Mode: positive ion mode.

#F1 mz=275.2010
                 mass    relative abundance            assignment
              55.0548                     5               C4H7+
              79.0545                     5               C6H7+
              81.0703                     8               C6H9+
              91.0545                    14               C7H7+
              93.0703                     7               C7H9+
              95.0857                     9              C7H11+
             105.0701                    22               C8H9+
             107.0856                     7              C8H11+
             109.1012                     5              C8H13+
             119.0858                    18              C9H11+
             121.1014                     7
             131.0857                    12             C10H11+
             133.1014                    31             C10H13+
             145.1015                    14             C11H13+
             147.1171                    21             C11H15+
             149.0965                     5            C10H13O+
             159.1171                    10             C12H15+
             161.1323                     5             C12H17+
             171.1172                     5             C13H15+
             239.1795                     5             C18H23+
             257.1908                    10            C18H25O+
             275.2012                   100           precursor
Assignment: Ion formula C18H27O2+; adduct and structure open. Likely class: Fatty Acyls. (p = 1.00). Retention 437 s.

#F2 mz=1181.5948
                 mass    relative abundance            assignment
              57.0340                     8              C3H5O+
              69.0339                    16              C4H5O+
              69.0702                    16               C5H9+
              71.0495                    36              C4H7O+
              73.0288                    20             C3H5O2+
              75.0447                     7             C3H7O2+
              85.0287                   100             C4H5O2+
              97.0284                    26             C5H5O2+
             109.0285                     7             C6H5O2+
             109.0648                    22              C7H9O+
             115.0392                    14             C5H7O3+
             115.0758                    14            C6H11O2+
             127.0392                    14             C6H7O3+
             129.0550                    38             C6H9O3+
             145.0496                    13             C6H9O4+
             147.0652                    12            C6H11O4+
             161.1328                    19             C12H17+
             225.0761                     7           C11H13O5+
             255.2110                    32             C19H27+
             273.2218                    40            C19H29O+
             309.1180                     8           C12H21O9+
             417.3396                     8
Assignment: Ion formula C56H93O26+; adduct and structure open. Likely class: Steroids and steroid derivatives. (p = 0.99). Retention 438 s.

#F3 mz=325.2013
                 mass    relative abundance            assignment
              57.0341                    28              C3H5O+
              67.0547                    31               C5H7+
              81.0702                    27               C6H9+
              85.0287                    25             C4H5O2+
              93.0700                    31               C7H9+
              95.0493                    24              C6H7O+
              97.1014                    29              C7H13+
             107.0858                    22              C8H11+
             109.0650                    24              C7H9O+
             109.1014                    21              C8H13+
             121.0650                    61              C8H9O+
             125.0963                    43             C8H13O+
             135.0806                    26             C9H11O+
             137.0963                    29             C9H13O+
             153.0913                    22            C9H13O2+
             159.0807                    21            C11H11O+
             189.1123                    25            C9H17O4+
             233.1541                    25           C15H21O2+
             271.1700                    31           C18H23O2+
             289.1803                    98           C18H25O3+
             307.1908                   100           C18H27O4+
             325.2015                    45           precursor
Assignment: Ion formula C18H29O5+; adduct and structure open. (p = 1.00). Retention 438 s.

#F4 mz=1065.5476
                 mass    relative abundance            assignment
              61.0289                    12
              69.0339                    12
              69.0702                    12
              81.0340                     5              C5H5O+
              85.0286                   100             C4H5O2+
              91.0391                    20             C3H7O3+
              97.0285                    35             C5H5O2+
             109.0290                    10             C6H5O2+
             109.0649                    11              C7H9O+
             109.1017                     5              C8H13+
             115.0754                    14            C6H11O2+
             127.0391                    40             C6H7O3+
             145.0497                    55             C6H9O4+
             147.1177                     8             C11H15+
             161.1329                    20             C12H17+
             163.0604                    22            C6H11O5+
             167.1073                     6           C10H15O2+
             215.1806                     8
             255.2112                    54             C19H27+
             273.2216                    56            C19H29O+
             399.3272                     5           C27H43O2+
             417.3345                    16
Assignment: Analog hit: Shatavarin I | CC(CCC1(O)OC2CC3C4CCC5CC(OC6OC(CO)C(OC7OC(C)C(O)C(O)C7O)C(O)C6OC6OC(CO)C(O)C(O)C6O)CCC5(C)C4CCC3(C)C2C1C)COC1OC(CO)C(O)C(O)C1O | [M+H]+ | delta -2.0157 | -H2. Likely C51H84O23, observed as [M+H]+. The formula is firmer than the structure. Retention 439 s.

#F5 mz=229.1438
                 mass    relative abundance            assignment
              57.0341                    11              C3H5O+
              59.0496                     4
              67.0547                    54               C5H7+
              71.0495                     3
              81.0701                     7               C6H9+
              83.0857                     5              C6H11+
              91.0543                     4               C7H7+
              93.0699                     3
              95.0856                    10              C7H11+
             103.0390                     3
             109.1014                   100              C8H13+
             111.0806                     4
             119.0857                    12              C9H11+
             137.0962                     7             C9H13O+
             155.1068                    21            C9H15O2+
             163.9406                     6
             164.9429                     4
             173.1175                    25            C9H17O3+
             229.1437                    55           precursor
Assignment: Ion formula C12H21O4+; adduct and structure open. (p = 1.00). Retention 439 s.

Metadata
Instrument: Q Exactive
Study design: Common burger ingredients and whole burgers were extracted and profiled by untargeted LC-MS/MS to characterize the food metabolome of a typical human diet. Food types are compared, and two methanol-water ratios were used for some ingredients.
Extract: methanol-water 1:1
Material: Tomato
Method: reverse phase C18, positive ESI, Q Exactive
Dataset: Burger ingredients common human diet
